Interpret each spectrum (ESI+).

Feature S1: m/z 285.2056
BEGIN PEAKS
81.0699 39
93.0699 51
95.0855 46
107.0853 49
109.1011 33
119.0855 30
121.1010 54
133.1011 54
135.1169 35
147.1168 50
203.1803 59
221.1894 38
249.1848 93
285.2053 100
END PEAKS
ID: Composition C16H29O4+; not identified further. (p = 1.00). tR 4.8 min.

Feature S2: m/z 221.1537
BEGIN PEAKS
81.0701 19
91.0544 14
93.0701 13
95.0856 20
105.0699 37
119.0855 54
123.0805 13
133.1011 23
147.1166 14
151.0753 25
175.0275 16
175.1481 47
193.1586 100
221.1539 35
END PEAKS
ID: Composition C14H21O2+; not identified further. (p = 0.99). tR 4.8 min.

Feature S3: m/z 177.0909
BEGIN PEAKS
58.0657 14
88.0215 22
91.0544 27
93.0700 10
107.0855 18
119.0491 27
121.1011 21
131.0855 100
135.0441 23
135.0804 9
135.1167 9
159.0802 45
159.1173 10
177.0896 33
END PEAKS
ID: Composition C11H13O2+; not identified further. (p = 1.00). tR 4.8 min.

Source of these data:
Organism or sample type: Mus musculus
Mass spectrometer: Q Exactive
Preparation in this study: Serum extracted with methanol-water (4:1), with sulfonamide internal standards; reverse-phase C18 LC, Q Exactive, positive electrospray.
Method: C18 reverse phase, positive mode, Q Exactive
Material: serum
Treatment: sleep deprivation
Extract: methanol-water (4:1)
Strain: C57BL/6N
Data set: ONR Primary - plasma
Repository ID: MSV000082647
